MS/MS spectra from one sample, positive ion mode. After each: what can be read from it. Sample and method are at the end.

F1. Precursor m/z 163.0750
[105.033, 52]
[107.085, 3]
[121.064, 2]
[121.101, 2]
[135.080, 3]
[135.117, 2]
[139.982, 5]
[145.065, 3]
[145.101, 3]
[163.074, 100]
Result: Composition C10H11O2+; not identified further. Eluted at 6.7 min.
Peak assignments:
- 105.033 = C7H5O+ (loss of C3H6O)
- 107.085 = C8H11+ (loss of C2O2)
- 135.080 = C9H11O+ (loss of CO)
- 145.065 = C10H9O+ (loss of H2O)
- 163.074 = C10H11O2+ (precursor)

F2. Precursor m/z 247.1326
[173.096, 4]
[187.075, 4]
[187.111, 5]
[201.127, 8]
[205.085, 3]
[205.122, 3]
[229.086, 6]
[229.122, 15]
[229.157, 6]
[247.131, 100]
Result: Composition C15H19O3+; not identified further. Eluted at 6.7 min.
Peak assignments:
- 173.096 = C12H13O+ (loss of C3H6O2)
- 187.075 = C12H11O2+ (loss of C3H8O)
- 187.111 = C13H15O+ (loss of C2H4O2)
- 201.127 = C14H17O+ (loss of CH2O2)
- 205.085 = C12H13O3+ (loss of C3H6)
- 205.122 = C13H17O2+ (loss of C2H2O)
- 229.122 = C15H17O2+ (loss of H2O)
- 247.131 = C15H19O3+ (precursor)

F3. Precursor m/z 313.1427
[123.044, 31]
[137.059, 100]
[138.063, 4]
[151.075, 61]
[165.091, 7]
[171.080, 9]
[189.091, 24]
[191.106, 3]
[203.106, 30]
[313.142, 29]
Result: Composition C19H21O4+; not identified further. Eluted at 6.9 min.
Peak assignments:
- 123.044 = C7H7O2+
- 137.059 = C8H9O2+
- 151.075 = C9H11O2+
- 165.091 = C10H13O2+
- 171.080 = C12H11O+
- 189.091 = C12H13O2+
- 203.106 = C13H15O2+
- 313.142 = C19H21O4+ (precursor)

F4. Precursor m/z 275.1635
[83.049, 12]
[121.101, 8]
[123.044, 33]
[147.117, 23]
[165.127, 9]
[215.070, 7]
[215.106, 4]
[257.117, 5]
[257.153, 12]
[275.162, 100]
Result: Composition C17H23O3+; not identified further. Eluted at 6.9 min.
Peak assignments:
- 83.049 = C5H7O+
- 121.101 = C9H13+
- 123.044 = C7H7O2+
- 147.117 = C11H15+
- 165.127 = C11H17O+
- 215.106 = C14H15O2+ (loss of C3H8O)
- 257.153 = C17H21O2+ (loss of H2O)
- 275.162 = C17H23O3+ (precursor)

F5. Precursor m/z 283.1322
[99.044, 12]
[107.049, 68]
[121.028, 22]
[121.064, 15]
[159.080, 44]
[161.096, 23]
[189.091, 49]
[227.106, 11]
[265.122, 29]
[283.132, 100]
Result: Composition C18H19O3+; not identified further. Eluted at 7.0 min.
Peak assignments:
- 99.044 = C5H7O2+
- 107.049 = C7H7O+
- 121.028 = C7H5O2+
- 121.064 = C8H9O+
- 159.080 = C11H11O+
- 161.096 = C11H13O+
- 189.091 = C12H13O2+ (loss of C6H6O)
- 227.106 = C15H15O2+ (loss of C3H4O)
- 265.122 = C18H17O2+ (loss of H2O)
- 283.132 = C18H19O3+ (precursor)

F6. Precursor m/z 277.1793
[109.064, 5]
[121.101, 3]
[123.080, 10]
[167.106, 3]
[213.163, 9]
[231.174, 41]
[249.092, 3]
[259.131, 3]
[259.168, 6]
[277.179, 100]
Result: C17H25O3+; most likely C17H24O3 as [M+H]+. No structure assigned. Eluted at 7.0 min.
Possible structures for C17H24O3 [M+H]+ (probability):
- 13-Keto-8(14)-Podocarpen-18-oic acid, CC1(C(=O)O)CCCC2(C)C3CCC(=O)C=C3CCC12 43%
- none of these 57%
Peak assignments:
- 109.064 = C7H9O+
- 121.101 = C9H13+
- 123.080 = C8H11O+
- 167.106 = C10H15O2+
- 213.163 = C16H21+ (loss of CH2O2 + H2O)
- 231.174 = C16H23O+ (loss of CH2O2)
- 259.168 = C17H23O2+ (loss of H2O)
- 277.179 = C17H25O3+ (precursor)

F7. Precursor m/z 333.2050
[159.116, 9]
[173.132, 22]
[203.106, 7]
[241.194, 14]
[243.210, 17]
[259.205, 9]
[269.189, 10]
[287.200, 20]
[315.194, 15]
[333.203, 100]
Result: Composition C20H29O4+; not identified further. Eluted at 7.5 min.
Peak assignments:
- 159.116 = C12H15+
- 173.132 = C13H17+
- 203.106 = C13H15O2+
- 241.194 = C18H25+ (loss of C2H4O4)
- 243.210 = C18H27+ (loss of C2H2O4)
- 259.205 = C18H27O+ (loss of C2H2O3)
- 269.189 = C19H25O+ (loss of CH2O2 + H2O)
- 287.200 = C19H27O2+ (loss of CH2O2)
- 315.194 = C20H27O3+ (loss of H2O)
- 333.203 = C20H29O4+ (precursor)

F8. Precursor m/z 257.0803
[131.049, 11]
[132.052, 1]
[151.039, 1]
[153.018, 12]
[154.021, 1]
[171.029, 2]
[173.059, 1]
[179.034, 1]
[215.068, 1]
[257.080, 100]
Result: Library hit: Pinocembrin; C15H12O4; [M+H]+; O=C1CC(c2ccccc2)Oc2cc(O)cc(O)c21. Eluted at 7.7 min.
Peak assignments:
- 131.049 = C9H7O+
- 151.039 = C8H7O3+
- 153.018 = C7H5O4+
- 173.059 = C11H9O2+ (loss of C4H4O2)
- 179.034 = C9H7O4+ (*C1CC(=O)c2c(O)cc(O)cc2O1)
- 257.080 = C15H13O4+ (precursor)

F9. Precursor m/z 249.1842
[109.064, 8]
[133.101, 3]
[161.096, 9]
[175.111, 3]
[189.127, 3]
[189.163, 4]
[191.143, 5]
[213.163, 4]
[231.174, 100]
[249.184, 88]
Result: Composition C16H25O2+; not identified further. Eluted at 8.0 min.
Peak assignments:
- 109.064 = C7H9O+
- 161.096 = C11H13O+ (loss of C5H12O)
- 189.163 = C14H21+ (loss of C2H4O2)
- 191.143 = C13H19O+ (loss of C3H6O)
- 231.174 = C16H23O+ (loss of H2O)
- 249.184 = C16H25O2+ (precursor)

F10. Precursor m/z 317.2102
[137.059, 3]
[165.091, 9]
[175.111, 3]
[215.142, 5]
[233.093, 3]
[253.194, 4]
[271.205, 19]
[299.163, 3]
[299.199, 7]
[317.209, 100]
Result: Composition C20H29O3+; not identified further. Eluted at 8.0 min.
Peak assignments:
- 137.059 = C8H9O2+
- 165.091 = C10H13O2+
- 175.111 = C12H15O+
- 215.142 = C15H19O+
- 253.194 = C19H25+ (loss of CH2O2 + H2O)
- 271.205 = C19H27O+ (loss of CH2O2)
- 299.199 = C20H27O2+ (loss of H2O)
- 317.209 = C20H29O3+ (precursor)

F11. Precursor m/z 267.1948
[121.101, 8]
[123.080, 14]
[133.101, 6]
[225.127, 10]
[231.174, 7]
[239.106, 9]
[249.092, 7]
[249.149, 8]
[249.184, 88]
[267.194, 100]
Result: Composition C16H27O3+; not identified further. Eluted at 8.0 min.
Peak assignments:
- 121.101 = C9H13+
- 123.080 = C8H11O+
- 133.101 = C10H13+
- 231.174 = C16H23O+ (loss of 2 H2O)
- 249.184 = C16H25O2+ (loss of H2O)
- 267.194 = C16H27O3+ (precursor)

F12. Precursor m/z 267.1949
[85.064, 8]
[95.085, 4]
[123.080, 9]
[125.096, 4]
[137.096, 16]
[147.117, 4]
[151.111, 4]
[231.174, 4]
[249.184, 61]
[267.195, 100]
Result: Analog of FA 18:2;O; mass difference -30.0470, -C2H6. Likely C16H26O3, observed as [M+H]+. The link is tentative. Eluted at 8.1 min.
Peak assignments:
- 95.085 = C7H11+
- 123.080 = C8H11O+
- 137.096 = C9H13O+
- 147.117 = C11H15+
- 151.111 = C10H15O+
- 231.174 = C16H23O+ (loss of 2 H2O)
- 249.184 = C16H25O2+ (loss of H2O)
- 267.195 = C16H27O3+ (precursor)

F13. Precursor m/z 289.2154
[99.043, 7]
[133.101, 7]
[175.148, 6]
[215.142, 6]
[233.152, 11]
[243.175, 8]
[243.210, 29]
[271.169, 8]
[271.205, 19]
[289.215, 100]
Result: Composition C19H29O2+; not identified further. Eluted at 8.2 min.
Peak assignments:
- 99.043 = C5H7O2+
- 133.101 = C10H13+
- 175.148 = C13H19+
- 215.142 = C15H19O+ (loss of C4H10O)
- 233.152 = C15H21O2+ (loss of C4H8)
- 243.210 = C18H27+ (loss of CH2O2)
- 271.205 = C19H27O+ (loss of H2O)
- 289.215 = C19H29O2+ (precursor)

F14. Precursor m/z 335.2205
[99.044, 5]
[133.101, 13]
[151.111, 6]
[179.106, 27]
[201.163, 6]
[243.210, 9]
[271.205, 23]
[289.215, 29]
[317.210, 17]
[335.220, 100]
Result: Composition C20H31O4+; not identified further. Eluted at 8.2 min.
Peak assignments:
- 99.044 = C5H7O2+
- 133.101 = C10H13+
- 151.111 = C10H15O+
- 179.106 = C11H15O2+
- 201.163 = C15H21+
- 243.210 = C18H27+ (loss of C2H4O4)
- 271.205 = C19H27O+ (loss of CH2O2 + H2O)
- 289.215 = C19H29O2+ (loss of CH2O2)
- 317.210 = C20H29O3+ (loss of H2O)
- 335.220 = C20H31O4+ (precursor)

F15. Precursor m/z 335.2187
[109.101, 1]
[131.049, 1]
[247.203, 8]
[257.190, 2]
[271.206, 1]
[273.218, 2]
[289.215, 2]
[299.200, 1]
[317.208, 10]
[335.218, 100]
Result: C18H32NaO4+; most likely C18H32O4 as [M+Na]+. No structure assigned. Eluted at 8.6 min.
Peak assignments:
- 109.101 = C8H13+
- 131.049 = C9H7O+
- 247.203 = C15H28NaO+ (loss of C3H4O3)
- 257.190 = C18H25O+ (loss of H7NaO3)
- 273.218 = C17H30NaO+ (loss of CH2O3)
- 317.208 = C18H30NaO3+ (loss of H2O)
- 335.218 = C18H32NaO4+ (precursor)

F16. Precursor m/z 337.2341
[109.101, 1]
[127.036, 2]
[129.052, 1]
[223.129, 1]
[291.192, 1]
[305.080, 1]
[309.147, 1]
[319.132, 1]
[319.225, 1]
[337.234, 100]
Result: Composition C18H34NaO4+; not identified further. Eluted at 8.6 min.
Peak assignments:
- 109.101 = C8H13+
- 127.036 = C4H8NaO3+
- 129.052 = C4H10NaO3+
- 223.129 = C11H20NaO3+
- 291.192 = C16H28NaO3+ (loss of C2H6O)
- 337.234 = C18H34NaO4+ (precursor)

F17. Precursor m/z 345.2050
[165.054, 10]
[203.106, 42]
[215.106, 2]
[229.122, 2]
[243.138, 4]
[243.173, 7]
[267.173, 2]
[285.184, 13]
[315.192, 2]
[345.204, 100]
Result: C21H29O4+; most likely C21H28O4 as [M+H]+. No structure assigned. Class: Prenol lipids. Eluted at 8.7 min.
Possible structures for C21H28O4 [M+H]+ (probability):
- COC(=O)C1(C)CCCC2(C)c3ccc(C(C)C)cc3OC(=O)CC12 7%
- COC(=O)C1(C)CCCC2(C)c3cc(O)c(C(C)C)cc3C(=O)CC12 4%
- COC(=O)C1(C)CCCC2(C)C3=C(CCC12)C(C(C)C)=CC(=O)C3=O 3%
- Methyl 15-hydroxy-7-oxodehydroabietate, COC(=O)C1(C)CCCC2(C)c3ccc(C(C)(C)O)cc3C(=O)CC12 3%
- none of these 83%
Peak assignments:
- 165.054 = C9H9O3+
- 203.106 = C13H15O2+
- 215.106 = C14H15O2+
- 243.138 = C16H19O2+
- 243.173 = C17H23O+
- 285.184 = C19H25O2+ (loss of C2H4O2)
- 345.204 = C21H29O4+ (precursor)

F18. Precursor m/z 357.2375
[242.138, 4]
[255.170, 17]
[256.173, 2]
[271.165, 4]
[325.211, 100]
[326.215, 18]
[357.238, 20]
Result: Composition C18H33N2O5+; not identified further. Eluted at 8.7 min.
Peak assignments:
- 255.170 = C13H23N2O3+
- 325.211 = C17H29N2O4+ (loss of CH4O)
- 357.238 = C18H33N2O5+ (precursor)

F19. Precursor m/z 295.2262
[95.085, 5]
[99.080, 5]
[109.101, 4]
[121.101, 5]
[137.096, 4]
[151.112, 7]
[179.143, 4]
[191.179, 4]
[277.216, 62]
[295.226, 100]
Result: C18H31O3+; most likely C18H30O3 as [M+H]+. No structure assigned. Eluted at 9.0 min.
Peak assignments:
- 95.085 = C7H11+
- 99.080 = C6H11O+
- 109.101 = C8H13+
- 121.101 = C9H13+
- 137.096 = C9H13O+
- 151.112 = C10H15O+
- 179.143 = C12H19O+
- 191.179 = C14H23+
- 277.216 = C18H29O2+ (loss of H2O)
- 295.226 = C18H31O3+ (precursor)

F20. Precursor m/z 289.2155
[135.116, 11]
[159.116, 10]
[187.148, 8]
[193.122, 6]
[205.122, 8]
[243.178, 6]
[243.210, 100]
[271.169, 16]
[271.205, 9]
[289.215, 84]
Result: Composition C19H29O2+; not identified further. Eluted at 9.1 min.
Peak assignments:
- 135.116 = C10H15+
- 159.116 = C12H15+
- 187.148 = C14H19+
- 193.122 = C12H17O2+ (loss of C7H12)
- 205.122 = C13H17O2+ (loss of C6H12)
- 243.210 = C18H27+ (loss of CH2O2)
- 271.205 = C19H27O+ (loss of H2O)
- 289.215 = C19H29O2+ (precursor)

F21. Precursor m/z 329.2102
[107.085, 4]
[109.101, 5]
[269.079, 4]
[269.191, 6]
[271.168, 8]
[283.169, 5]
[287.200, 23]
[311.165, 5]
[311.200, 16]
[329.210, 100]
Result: Composition C21H29O3+; not identified further. Eluted at 9.1 min.
Peak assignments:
- 107.085 = C8H11+
- 109.101 = C8H13+
- 271.168 = C18H23O2+ (loss of C3H6O)
- 283.169 = C19H23O2+ (loss of C2H6O)
- 287.200 = C19H27O2+ (loss of C2H2O)
- 311.200 = C21H27O2+ (loss of H2O)
- 329.210 = C21H29O3+ (precursor)

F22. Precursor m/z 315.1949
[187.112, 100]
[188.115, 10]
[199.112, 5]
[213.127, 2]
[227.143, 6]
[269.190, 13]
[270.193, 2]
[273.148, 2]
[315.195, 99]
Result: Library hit: 1,4a-dimethyl-9-oxo-7-propan-2-yl-3,4,10,10a-tetrahydro-2H-phenanthrene-1-carboxylic acid; C20H26O3; [M+H]+; CC(C)c1ccc2c(c1)C(=O)CC1C(C)(C(=O)O)CCCC21C. Eluted at 9.1 min.
Peak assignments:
- 187.112 = C13H15O+
- 199.112 = C14H15O+
- 213.127 = C15H17O+
- 227.143 = C16H19O+ (loss of C4H8O2)
- 269.190 = C19H25O+ (loss of CH2O2)
- 273.148 = C17H21O3+ (loss of C3H6)
- 315.195 = C20H27O3+ (precursor)

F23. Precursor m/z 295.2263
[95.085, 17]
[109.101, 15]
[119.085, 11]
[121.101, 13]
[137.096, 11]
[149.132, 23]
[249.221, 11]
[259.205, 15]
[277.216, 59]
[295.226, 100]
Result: Composition C18H31O3+; not identified further. Eluted at 9.2 min.
Peak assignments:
- 95.085 = C7H11+
- 109.101 = C8H13+
- 119.085 = C9H11+
- 121.101 = C9H13+
- 137.096 = C9H13O+
- 149.132 = C11H17+
- 249.221 = C17H29O+ (loss of CH2O2)
- 259.205 = C18H27O+ (loss of 2 H2O)
- 277.216 = C18H29O2+ (loss of H2O)
- 295.226 = C18H31O3+ (precursor)

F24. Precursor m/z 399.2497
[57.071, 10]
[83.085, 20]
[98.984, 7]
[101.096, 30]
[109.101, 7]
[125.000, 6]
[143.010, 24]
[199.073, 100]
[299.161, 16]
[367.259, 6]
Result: Tentative: Tri(butoxyethyl)phosphate (C18H39O7P, [M+H]+), CCCCOCCOP(=O)(OCCOCCCC)OCCOCCCC, or a close isomer. (Organic acids and derivatives / Organic phosphoric acids and derivatives). Eluted at 9.6 min.
Peak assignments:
- 57.071 = C4H9+
- 83.085 = C6H11+
- 98.984 = H4O4P+
- 101.096 = C6H13O+
- 125.000 = C2H6O4P+
- 143.010 = C2H8O5P+
- 199.073 = C6H16O5P+
- 299.161 = C12H28O6P+

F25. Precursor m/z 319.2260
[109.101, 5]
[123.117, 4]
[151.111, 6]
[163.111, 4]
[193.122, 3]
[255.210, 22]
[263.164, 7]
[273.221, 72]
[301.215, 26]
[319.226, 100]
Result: C20H31O3+; most likely C20H30O3 as [M+H]+. No structure assigned. Class: Prenol lipids. Eluted at 9.6 min.
Possible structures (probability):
- Isosteviol, CC12CCC3C(CCC4C(C)(C(=O)O)CCCC34C)(CC1=O)C2 as [M+H]+ 12%
- Steviol, C=C1CC23CCC4C(C)(C(=O)O)CCCC4(C)C2CCC1(O)C3 as [M+H]+ 9%
- C=C1CCC2C(C)(C(=O)O)CCCC2(C)C1CCC(=CCO)CO as [M+H-H2O]+ 7%
- CC(C)C1=CC2(O)CCC3C(C)(C)CCCC34C(=O)OC24CC1 as [M+H]+ 5%
- none of these 67%
Peak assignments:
- 109.101 = C8H13+
- 123.117 = C9H15+
- 151.111 = C10H15O+
- 163.111 = C11H15O+
- 193.122 = C12H17O2+
- 255.210 = C19H27+ (loss of CH2O2 + H2O)
- 263.164 = C16H23O3+ (loss of C4H8)
- 273.221 = C19H29O+ (loss of CH2O2)
- 301.215 = C20H29O2+ (loss of H2O)
- 319.226 = C20H31O3+ (precursor)

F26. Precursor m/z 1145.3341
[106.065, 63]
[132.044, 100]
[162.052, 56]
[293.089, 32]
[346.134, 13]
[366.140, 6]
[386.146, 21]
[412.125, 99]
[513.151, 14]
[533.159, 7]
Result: No confident match or formula. Eluted at 9.7 min.

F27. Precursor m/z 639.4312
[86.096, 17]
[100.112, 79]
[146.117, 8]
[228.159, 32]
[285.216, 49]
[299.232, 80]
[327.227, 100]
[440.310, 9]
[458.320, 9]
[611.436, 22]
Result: C33H59N4O8+; most likely C33H58N4O8 as [M+H]+. No structure assigned. Class: Peptidomimetics. Eluted at 10.3 min.
Possible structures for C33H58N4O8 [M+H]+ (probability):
- Sporidesmolide-I, CC(C)CC1N=C(O)C(C(C)C)N=C(O)C(C(C)C)OC(=O)C(CC(C)C)N(C)C(=O)C(C(C)C)N=C(O)C(C(C)C)OC1=O 30%
- CC(C)CC1NC(=O)C(C(C)C)NC(=O)CC(C)COC(=O)C(CC(C)C)N(C)C(=O)C(C(C)C)NC(=O)C(C(C)C)OC1=O 15%
- none of these 55%
Peak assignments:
- 86.096 = C5H12N+
- 100.112 = C6H14N+
- 146.117 = C7H16NO2+
- 228.159 = C12H22NO3+
- 285.216 = C15H29N2O3+
- 299.232 = C16H31N2O3+
- 327.227 = C17H31N2O4+
- 440.310 = C23H42N3O5+
- 458.320 = C23H44N3O6+
- 611.436 = C32H59N4O7+ (loss of CO)

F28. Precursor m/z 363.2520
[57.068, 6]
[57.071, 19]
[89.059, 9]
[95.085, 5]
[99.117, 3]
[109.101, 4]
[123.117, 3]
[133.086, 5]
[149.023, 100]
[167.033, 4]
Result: C22H35O4+; most likely C22H34O4 as [M+H]+. No structure assigned. Eluted at 10.9 min.
Possible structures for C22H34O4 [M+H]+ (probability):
- Diisoheptyl phthalate, CC(C)CCCCOC(=O)c1ccccc1C(=O)OCCCCC(C)C 20%
- Diheptyl phthalate, CCCCCCCOC(=O)c1ccccc1C(=O)OCCCCCCC 20%
- bis(2,4-dimethylpentan-3-yl) benzene-1,2-dicarboxylate, CC(C)C(OC(=O)c1ccccc1C(=O)OC(C(C)C)C(C)C)C(C)C 5%
- none of these 55%
Peak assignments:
- 57.071 = C4H9+
- 95.085 = C7H11+
- 109.101 = C8H13+
- 149.023 = C8H5O3+
- 167.033 = C8H7O4+

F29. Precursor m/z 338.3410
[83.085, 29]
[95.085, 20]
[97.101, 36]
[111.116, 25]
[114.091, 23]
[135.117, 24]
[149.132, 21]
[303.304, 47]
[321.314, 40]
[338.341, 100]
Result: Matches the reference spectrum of FA 22:1 amide: C22H43NO, ion [M+H]+. The chain is known only by its carbons and double bonds. Compound class: fatty acid amide. Eluted at 11.5 min.
Peak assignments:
- 83.085 = C6H11+
- 95.085 = C7H11+
- 97.101 = C7H13+
- 111.116 = C8H15+
- 114.091 = C6H12NO+
- 135.117 = C10H15+
- 149.132 = C11H17+
- 303.304 = C22H39+ (loss of H2O + NH3)
- 321.314 = C22H41O+ (loss of NH3)
- 338.341 = C22H44NO+ (precursor)

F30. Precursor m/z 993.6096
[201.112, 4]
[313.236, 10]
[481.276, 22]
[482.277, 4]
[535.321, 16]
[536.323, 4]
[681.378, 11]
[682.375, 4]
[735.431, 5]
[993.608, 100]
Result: No confident match or formula. Eluted at 11.5 min.

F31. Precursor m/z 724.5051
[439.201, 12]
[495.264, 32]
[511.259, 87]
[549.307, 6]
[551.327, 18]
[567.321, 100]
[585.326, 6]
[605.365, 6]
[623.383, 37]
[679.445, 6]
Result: Unassigned. Eluted at 12.1 min.

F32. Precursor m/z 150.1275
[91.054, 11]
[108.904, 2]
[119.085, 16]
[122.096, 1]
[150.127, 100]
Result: Composition C10H16N+; not identified further. Class: Benzene and substituted derivatives. Eluted at 13.9 min.
Peak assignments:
- 91.054 = C7H7+ (loss of C3H9N)
- 119.085 = C9H11+ (loss of CH5N)
- 122.096 = C8H12N+ (loss of C2H4)
- 150.127 = C10H16N+ (precursor)

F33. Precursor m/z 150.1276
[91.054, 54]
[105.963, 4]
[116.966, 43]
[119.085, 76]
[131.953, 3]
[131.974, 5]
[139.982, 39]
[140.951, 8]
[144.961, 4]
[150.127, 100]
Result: Composition C10H16N+; not identified further. Eluted at 14.3 min.
Peak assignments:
- 91.054 = C7H7+ (loss of C3H9N)
- 119.085 = C9H11+ (loss of CH5N)
- 150.127 = C10H16N+ (precursor)

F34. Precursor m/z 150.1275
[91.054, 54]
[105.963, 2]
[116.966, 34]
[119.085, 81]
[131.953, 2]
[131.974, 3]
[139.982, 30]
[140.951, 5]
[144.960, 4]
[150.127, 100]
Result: Composition C10H16N+; not identified further. Eluted at 14.3 min.
Peak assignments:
- 91.054 = C7H7+ (loss of C3H9N)
- 119.085 = C9H11+ (loss of CH5N)
- 150.127 = C10H16N+ (precursor)

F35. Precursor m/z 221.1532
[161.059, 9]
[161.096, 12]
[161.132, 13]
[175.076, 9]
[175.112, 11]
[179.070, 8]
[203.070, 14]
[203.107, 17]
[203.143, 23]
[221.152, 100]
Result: Composition C14H21O2+; not identified further. Eluted at 14.4 min.
Peak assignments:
- 161.096 = C11H13O+ (loss of C3H8O)
- 161.132 = C12H17+ (loss of C2H4O2)
- 175.112 = C12H15O+ (loss of C2H6O)
- 203.143 = C14H19O+ (loss of H2O)
- 221.152 = C14H21O2+ (precursor)

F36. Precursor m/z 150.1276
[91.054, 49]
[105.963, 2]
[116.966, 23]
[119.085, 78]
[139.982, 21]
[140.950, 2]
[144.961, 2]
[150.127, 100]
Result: Composition C10H16N+; not identified further. Class: Benzene and substituted derivatives. Eluted at 14.5 min.
Peak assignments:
- 91.054 = C7H7+ (loss of C3H9N)
- 119.085 = C9H11+ (loss of CH5N)
- 150.127 = C10H16N+ (precursor)

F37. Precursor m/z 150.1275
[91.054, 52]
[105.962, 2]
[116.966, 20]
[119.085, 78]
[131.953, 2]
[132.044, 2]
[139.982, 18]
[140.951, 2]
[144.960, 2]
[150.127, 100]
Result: Composition C10H16N+; not identified further. Class: Benzene and substituted derivatives. Eluted at 14.5 min.
Peak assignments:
- 91.054 = C7H7+ (loss of C3H9N)
- 119.085 = C9H11+ (loss of CH5N)
- 150.127 = C10H16N+ (precursor)

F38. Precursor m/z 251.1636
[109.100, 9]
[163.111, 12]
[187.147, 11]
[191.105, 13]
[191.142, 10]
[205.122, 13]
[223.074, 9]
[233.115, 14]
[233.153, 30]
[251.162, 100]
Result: C15H23O3+; most likely C15H22O3 as [M+H]+. No structure assigned. Eluted at 14.5 min.
Peak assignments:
- 109.100 = C8H13+
- 163.111 = C11H15O+ (loss of C4H8O2)
- 187.147 = C14H19+ (loss of CH2O2 + H2O)
- 191.105 = C12H15O2+ (loss of C3H8O)
- 191.142 = C13H19O+ (loss of C2H4O2)
- 205.122 = C13H17O2+ (loss of C2H6O)
- 233.153 = C15H21O2+ (loss of H2O)
- 251.162 = C15H23O3+ (precursor)

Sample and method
Source given for the study: environmental samples
MS platform: LTQ Orbitrap Elite
Material: sea spray aerosol on filter
Title: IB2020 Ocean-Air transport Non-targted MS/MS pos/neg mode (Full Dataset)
